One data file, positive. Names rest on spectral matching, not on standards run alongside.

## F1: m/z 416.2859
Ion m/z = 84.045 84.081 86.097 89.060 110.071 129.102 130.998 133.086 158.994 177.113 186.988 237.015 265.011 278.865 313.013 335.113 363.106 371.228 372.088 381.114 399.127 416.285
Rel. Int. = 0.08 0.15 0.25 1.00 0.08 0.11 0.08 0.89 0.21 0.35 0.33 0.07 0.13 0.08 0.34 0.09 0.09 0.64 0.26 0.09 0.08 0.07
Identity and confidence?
Main product ions: 371.228 C16H35O9+, 177.113 C8H17O4+, 133.086 C6H13O3+, 89.060 C4H9O2+. Composition C18H42NO9+; not identified further. Class: Organooxygen compounds. Eluted at 215 s.

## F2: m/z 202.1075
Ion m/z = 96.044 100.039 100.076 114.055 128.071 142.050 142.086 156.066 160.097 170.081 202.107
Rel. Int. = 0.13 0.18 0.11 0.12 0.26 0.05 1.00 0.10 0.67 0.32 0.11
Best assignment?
Fragments: 170.081 C8H12NO3+, 160.097 C7H14NO3+, 142.086 C7H12NO2+. Composition C9H16NO4+; not identified further. Eluted at 223 s.

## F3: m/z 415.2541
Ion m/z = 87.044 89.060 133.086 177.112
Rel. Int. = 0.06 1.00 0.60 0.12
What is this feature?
Main product ions: 177.112 C8H17O4+, 133.086 C6H13O3+, 89.060 C4H9O2+, 87.044 C4H7O2+. Level 3: C18H38O10 | [M+H]+ | Nonaethylene glycol or isomer | OCCOCCOCCOCCOCCOCCOCCOCCOCCO. Eluted at 230 s.

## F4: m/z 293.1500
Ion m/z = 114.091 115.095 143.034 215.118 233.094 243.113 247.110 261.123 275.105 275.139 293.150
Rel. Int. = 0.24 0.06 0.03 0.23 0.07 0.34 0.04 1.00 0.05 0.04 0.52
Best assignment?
Fragment formulas: 261.123 C14H17N2O3+, 243.113 C14H15N2O2+. Likely formula C15H20N2O4 ([M+H]+, ion C15H21N2O4+). Eluted at 232 s.

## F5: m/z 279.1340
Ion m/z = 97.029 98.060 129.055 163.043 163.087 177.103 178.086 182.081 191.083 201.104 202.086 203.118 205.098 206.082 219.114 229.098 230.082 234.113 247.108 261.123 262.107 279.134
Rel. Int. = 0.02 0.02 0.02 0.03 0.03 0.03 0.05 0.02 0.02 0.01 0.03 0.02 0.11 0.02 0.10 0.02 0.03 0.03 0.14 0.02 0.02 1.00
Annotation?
Assigned ions: 247.108 C13H15N2O3+, 219.114 C12H15N2O2+, 205.098 C11H13N2O2+, 178.086 C10H12NO2+. Composition C14H19N2O4+; not identified further. Eluted at 235 s.

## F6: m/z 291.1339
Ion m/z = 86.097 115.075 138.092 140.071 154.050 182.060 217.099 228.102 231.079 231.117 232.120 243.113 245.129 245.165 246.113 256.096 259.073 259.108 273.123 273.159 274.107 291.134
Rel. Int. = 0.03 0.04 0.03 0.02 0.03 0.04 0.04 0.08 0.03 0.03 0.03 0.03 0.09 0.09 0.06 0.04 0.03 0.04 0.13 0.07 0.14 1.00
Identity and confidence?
Main product ions: 274.107 C15H16NO4+, 273.123 C15H17N2O3+, 245.129 C14H17N2O2+. Composition C15H19N2O4+; not identified further. Eluted at 241 s.

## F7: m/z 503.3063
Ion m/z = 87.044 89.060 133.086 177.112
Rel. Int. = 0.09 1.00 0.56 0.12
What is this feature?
Fragments: 177.112 C8H17O4+, 133.086 C6H13O3+, 89.060 C4H9O2+, 87.044 C4H7O2+. Level 2: undecaethylene glycol | C22H46O12 | [M+H]+ | OCCOCCOCCOCCOCCOCCOCCOCCOCCOCCOCCO. Eluted at 255 s.

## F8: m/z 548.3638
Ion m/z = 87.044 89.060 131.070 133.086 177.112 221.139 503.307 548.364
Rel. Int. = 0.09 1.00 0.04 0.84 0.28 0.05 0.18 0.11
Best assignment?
Peaks explained: 177.112 C8H17O4+, 133.086 C6H13O3+, 89.060 C4H9O2+. Likely formula C24H50O12 ([M+NH4]+, ion C24H54NO12+). Eluted at 255 s.
Chance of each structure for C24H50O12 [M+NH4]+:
  CCOCCOCCOCCOCCOCCOCCOCCOCCOCCOCCOCCO (in silico) (0.13)
  none of these (0.87)

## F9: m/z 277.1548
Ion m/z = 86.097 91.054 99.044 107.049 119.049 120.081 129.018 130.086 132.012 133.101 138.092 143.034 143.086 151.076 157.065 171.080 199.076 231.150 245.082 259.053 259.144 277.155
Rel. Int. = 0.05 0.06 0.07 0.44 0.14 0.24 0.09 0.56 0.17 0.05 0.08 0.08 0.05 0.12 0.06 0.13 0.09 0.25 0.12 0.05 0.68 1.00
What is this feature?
Fragments: 259.144 C15H19N2O2+, 130.086 C6H12NO2+. Composition C15H21N2O3+; not identified further. Eluted at 270 s.

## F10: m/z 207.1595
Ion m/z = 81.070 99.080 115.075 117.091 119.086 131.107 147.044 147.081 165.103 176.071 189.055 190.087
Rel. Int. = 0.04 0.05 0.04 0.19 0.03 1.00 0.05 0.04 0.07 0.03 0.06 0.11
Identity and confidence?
Main product ions: 131.107 C7H15O2+, 117.091 C6H13O2+, 99.080 C6H11O+, 81.070 C6H9+. Likely formula C10H22O4 ([M+H]+, ion C10H23O4+). Class: Organooxygen compounds. Eluted at 270 s.

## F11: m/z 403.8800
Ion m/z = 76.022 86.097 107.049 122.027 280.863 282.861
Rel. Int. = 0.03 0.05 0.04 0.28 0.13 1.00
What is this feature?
No annotation. Eluted at 272 s.

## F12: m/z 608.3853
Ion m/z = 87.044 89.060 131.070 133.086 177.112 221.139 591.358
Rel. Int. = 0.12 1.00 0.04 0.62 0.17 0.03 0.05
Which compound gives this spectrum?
Fragment formulas: 221.139 C10H21O5+, 177.112 C8H17O4+, 133.086 C6H13O3+, 89.060 C4H9O2+, 87.044 C4H7O2+. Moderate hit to HO-PEG13-OH, OCCOCCOCCOCCOCCOCCOCCOCCOCCOCCOCCOCCOCCO; C26H54O14 as [M+NH4]+. The formula is firmer than the structure. Eluted at 275 s.

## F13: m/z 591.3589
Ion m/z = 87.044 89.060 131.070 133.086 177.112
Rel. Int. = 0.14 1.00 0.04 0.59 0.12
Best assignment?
Fragment formulas: 133.086 C6H13O3+, 89.060 C4H9O2+, 87.044 C4H7O2+. Putatively HO-PEG13-OH (C26H54O14, [M+H]+): OCCOCCOCCOCCOCCOCCOCCOCCOCCOCCOCCOCCOCCO. Eluted at 275 s.

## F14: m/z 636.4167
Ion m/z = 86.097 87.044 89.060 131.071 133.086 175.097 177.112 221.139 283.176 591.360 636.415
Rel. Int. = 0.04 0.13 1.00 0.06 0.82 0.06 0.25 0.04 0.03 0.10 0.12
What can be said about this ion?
Assigned ions: 591.360 C26H55O14+, 177.112 C8H17O4+, 175.097 C8H15O4+, 133.086 C6H13O3+, 89.060 C4H9O2+, 87.044 C4H7O2+. Likely formula C28H58O14 ([M+NH4]+, ion C28H62NO14+). Class: Organooxygen compounds. Eluted at 276 s.
Chance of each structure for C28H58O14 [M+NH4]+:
  CCOCCOCCOCCOCCOCCOCCOCCOCCOCCOCCOCCOCCOCCO (0.19)
  OCCOCCOCCOCCOCCOCCOCCCCOCCOCCOCCOCCOCCOCCO (in silico) (0.13)
  none of these (0.68)

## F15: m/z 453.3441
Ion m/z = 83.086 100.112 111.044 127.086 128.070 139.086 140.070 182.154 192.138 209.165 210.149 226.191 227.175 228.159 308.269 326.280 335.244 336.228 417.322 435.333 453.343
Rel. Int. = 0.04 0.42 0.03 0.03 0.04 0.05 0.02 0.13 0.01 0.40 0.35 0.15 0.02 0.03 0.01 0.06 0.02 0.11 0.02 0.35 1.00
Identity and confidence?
Main product ions: 210.149 C12H20NO2+, 209.165 C12H21N2O+, 100.112 C6H14N+. Composition C24H45N4O4+; not identified further. Eluted at 277 s.

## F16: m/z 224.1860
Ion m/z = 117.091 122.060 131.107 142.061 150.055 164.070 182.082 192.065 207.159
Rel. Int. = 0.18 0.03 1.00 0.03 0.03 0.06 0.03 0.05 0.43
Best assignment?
Fragments: 207.159 C10H23O4+, 131.107 C7H15O2+. Likely formula C10H22O4 ([M+NH4]+, ion C10H26NO4+). Class: Organooxygen compounds. Eluted at 277 s.
Chance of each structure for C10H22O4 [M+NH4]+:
  COCC(C)OCC(C)OCC(C)O (0.08)
  3-[3-(3-methoxypropoxy)propoxy]propan-1-ol, COCCCOCCCOCCCO (0.07)
  1-[1-(2-methoxypropoxy)propan-2-yloxy]propan-2-ol, COC(C)COCC(C)OCC(C)O (0.07)
  1-[2-(2-methoxypropoxy)propoxy]propan-2-ol, COC(C)COC(C)COCC(C)O (0.03)
  none of these (0.75)

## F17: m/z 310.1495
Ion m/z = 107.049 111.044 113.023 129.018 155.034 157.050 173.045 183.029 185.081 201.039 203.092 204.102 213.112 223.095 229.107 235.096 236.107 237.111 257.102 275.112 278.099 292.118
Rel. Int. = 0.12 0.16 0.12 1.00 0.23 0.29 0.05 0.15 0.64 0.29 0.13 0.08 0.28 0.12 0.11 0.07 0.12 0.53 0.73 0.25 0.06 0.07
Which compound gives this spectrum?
Likely formula C12H20O8 ([M+NH4]+, ion C12H24NO8+). Class: Carboxylic acids and derivatives. Eluted at 281 s.

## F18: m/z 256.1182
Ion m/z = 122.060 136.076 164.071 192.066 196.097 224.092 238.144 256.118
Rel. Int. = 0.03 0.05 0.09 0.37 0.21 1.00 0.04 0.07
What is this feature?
Fragment formulas: 224.092 C11H14NO4+, 192.066 C10H10NO3+. Composition C12H18NO5+; not identified further. Eluted at 281 s.

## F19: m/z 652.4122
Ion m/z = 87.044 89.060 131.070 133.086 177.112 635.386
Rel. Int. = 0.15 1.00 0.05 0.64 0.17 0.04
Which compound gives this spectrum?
Main product ions: 635.386 C28H59O15+, 177.112 C8H17O4+, 133.086 C6H13O3+, 131.070 C6H11O3+, 89.060 C4H9O2+, 87.044 C4H7O2+. [M+NH4]+ of C28H58O15. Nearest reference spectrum HO-PEG14-OH, C(COCCOCCOCCOCCOCCOCCO)OCCOCCOCCOCCOCCOCCOCCO; the fit is partial, so an isomer is as likely. Eluted at 284 s.

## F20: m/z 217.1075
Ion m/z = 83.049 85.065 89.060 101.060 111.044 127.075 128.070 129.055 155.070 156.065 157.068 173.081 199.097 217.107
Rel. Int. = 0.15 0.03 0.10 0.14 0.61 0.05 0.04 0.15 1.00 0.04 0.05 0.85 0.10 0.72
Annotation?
Assigned ions: 173.081 C8H13O4+, 155.070 C8H11O3+, 129.055 C6H9O3+, 111.044 C6H7O2+. Composition C10H17O5+; not identified further. Possibly formed in the source. Eluted at 286 s.

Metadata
Source given for the study: environmental samples
Instrument: Q Exactive
Study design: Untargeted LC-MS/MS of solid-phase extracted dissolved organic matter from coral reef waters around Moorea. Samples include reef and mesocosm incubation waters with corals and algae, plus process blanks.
Setting: coral reef, Moorea
Material: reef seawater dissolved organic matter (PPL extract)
Extract: solid-phase extraction (PPL)
Project: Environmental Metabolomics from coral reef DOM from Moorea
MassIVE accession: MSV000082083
